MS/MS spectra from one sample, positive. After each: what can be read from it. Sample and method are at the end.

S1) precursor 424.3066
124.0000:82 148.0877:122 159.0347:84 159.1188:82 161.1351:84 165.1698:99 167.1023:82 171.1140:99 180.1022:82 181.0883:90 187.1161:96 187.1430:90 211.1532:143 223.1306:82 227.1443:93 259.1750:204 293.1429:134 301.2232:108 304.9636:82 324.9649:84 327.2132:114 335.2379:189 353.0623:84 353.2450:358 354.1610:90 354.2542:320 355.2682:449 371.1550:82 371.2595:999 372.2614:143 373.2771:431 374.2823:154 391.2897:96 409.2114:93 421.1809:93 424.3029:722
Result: The ion is C24H42NO5+. Likely class: Steroids and steroid derivatives. (p = 0.98). Elutes at 270 s.
Chance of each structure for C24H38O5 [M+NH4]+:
  3-alpha-7-beta-12-keto, CC(CCC(=O)O)C1CCC2C3C(O)CC4CC(O)CCC4(C)C3CC(=O)C12C (0.25)
  7-Ketodeoxycholic acid, CC(CCC(=O)O)C1CCC2C3C(=O)CC4CC(O)CCC4(C)C3CC(O)C12C (0.12)
  3beta,7alpha,12alpha-Trihydroxychol-5-en-24-oic Acid, CC(CCC(=O)O)C1CCC2C3C(O)C=C4CC(O)CCC4(C)C3CC(O)C12C (0.05)
  3-Dehydrocholic acid, CC(CCC(=O)O)C1CCC2C3C(O)CC4CC(=O)CCC4(C)C3CC(O)C12C (0.03)
  other (0.55)
Assigned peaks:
  180.1022 = C10H14NO2+
  227.1443 = C16H19O+
  335.2379 = C24H31O+ loss of H11NO4
  353.2450 = C24H33O2+ loss of H9NO3
  371.2595 = C24H35O3+ loss of 2 H2O + NH3
  424.3029 = C24H42NO5+ precursor

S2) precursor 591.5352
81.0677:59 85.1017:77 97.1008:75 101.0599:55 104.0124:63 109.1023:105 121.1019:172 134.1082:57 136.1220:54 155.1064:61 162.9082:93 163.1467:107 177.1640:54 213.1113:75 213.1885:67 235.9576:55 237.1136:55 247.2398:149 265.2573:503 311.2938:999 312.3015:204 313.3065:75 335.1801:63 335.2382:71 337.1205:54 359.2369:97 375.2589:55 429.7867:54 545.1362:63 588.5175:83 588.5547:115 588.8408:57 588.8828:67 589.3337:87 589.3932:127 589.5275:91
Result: The ion is C38H71O4+. (p = 0.95). Elutes at 570 s.
Assigned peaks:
  85.1017 = C6H13+
  97.1008 = C7H13+
  101.0599 = C5H9O2+
  109.1023 = C8H13+
  121.1019 = C9H13+
  155.1064 = C9H15O2+
  177.1640 = C13H21+
  213.1113 = C11H17O4+
  311.2938 = C20H39O2+

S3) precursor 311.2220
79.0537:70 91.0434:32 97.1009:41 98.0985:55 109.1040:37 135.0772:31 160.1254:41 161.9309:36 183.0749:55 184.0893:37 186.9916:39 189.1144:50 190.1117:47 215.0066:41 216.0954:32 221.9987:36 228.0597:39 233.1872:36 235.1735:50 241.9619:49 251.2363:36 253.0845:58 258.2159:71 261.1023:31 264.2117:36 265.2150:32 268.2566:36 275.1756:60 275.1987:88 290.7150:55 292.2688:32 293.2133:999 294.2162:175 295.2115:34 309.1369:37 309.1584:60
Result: Ion C18H31O4+, likely [M+H]+ of C18H30O4; structure open. (p = 0.90). Elutes at 328 s.
Assigned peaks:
  79.0537 = C6H7+
  97.1009 = C7H13+
  275.1987 = C18H27O2+ loss of 2 H2O
  293.2133 = C18H29O3+ loss of H2O

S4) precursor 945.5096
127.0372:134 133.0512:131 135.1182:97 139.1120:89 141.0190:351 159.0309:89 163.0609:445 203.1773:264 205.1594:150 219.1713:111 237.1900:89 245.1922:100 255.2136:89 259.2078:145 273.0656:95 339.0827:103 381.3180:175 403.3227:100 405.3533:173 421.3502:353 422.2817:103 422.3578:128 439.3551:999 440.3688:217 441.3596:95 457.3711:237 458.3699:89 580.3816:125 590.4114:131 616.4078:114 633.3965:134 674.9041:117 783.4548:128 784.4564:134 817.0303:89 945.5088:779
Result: Ion C47H77O19+, likely [M+H]+ of C47H76O19; structure open. (p = 0.97). Elutes at 214 s.
Chance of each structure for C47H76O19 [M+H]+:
  Kudzusaponin SA2, CC1(C)CC2C3=CCC4C5(C)CCC(OC6OC(C(=O)O)C(O)C(O)C6OC6OC(CO)C(O)C(O)C6O)C(C)(CO)C5CCC4(C)C3(C)CCC2(C)C(OC2OCC(O)C(O)C2O)C1O (0.45)
  CC1(C)CC2C3=CCC4C5(C)CCC(OC6OC(C(=O)O)C(O)C(O)C6O)C(C)(CO)C5CCC4(C)C3(C)CCC2(C)C(OC2OCC(O)C(OC3OC(CO)C(O)C(O)C3O)C2O)C1O (0.12)
  CC1(C)CC2C3=CCC4C5(C)CCC(OC6OC(C(=O)O)C(O)C(O)C6OC6OC(CO)C(O)C(O)C6O)C(C)(CO)C5CCC4(C)C3(C)CCC2(C)C(O)C1OC1OCC(O)C(O)C1O (0.06)
  CC1(C)CC2C3=CCC4C5(C)CCC(OC6OC(C(=O)O)C(O)C(O)C6O)C(C)(CO)C5CCC4(C)C3(C)CCC2(C)C(OC2OCC(OC3OC(CO)C(O)C(O)C3O)C(O)C2O)C1O (0.03)
  other (0.34)
Assigned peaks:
  135.1182 = C10H15+
  139.1120 = C9H15O+
  141.0190 = C6H5O4+
  163.0609 = C6H11O5+
  205.1594 = C14H21O+
  259.2078 = C18H27O+
  381.3180 = C27H41O+
  403.3227 = C26H43O3+
  405.3533 = C30H45+
  421.3502 = C23H49O6+
  439.3551 = C30H47O2+
  457.3711 = C30H49O3+
  633.3965 = C36H57O9+
  783.4548 = C41H67O14+
  945.5088 = C47H77O19+ precursor

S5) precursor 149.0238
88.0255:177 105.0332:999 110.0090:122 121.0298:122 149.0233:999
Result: The ion is C8H5O3+. (p = 0.92). Elutes at 365 s.
Assigned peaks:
  105.0332 = C7H5O+ loss of CO2
  149.0233 = C8H5O3+ precursor

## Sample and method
Species: Homo sapiens
Acquired on: impact
Study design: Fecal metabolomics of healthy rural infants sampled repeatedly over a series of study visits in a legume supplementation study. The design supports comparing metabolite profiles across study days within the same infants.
Sample: clinical group: healthy; time: day 2; material: feces; extract: ethanol-water (9:1); method: C18 reverse phase, ESI positive, Maxis Impact HD
Dataset: Malawi Legume Study
Repository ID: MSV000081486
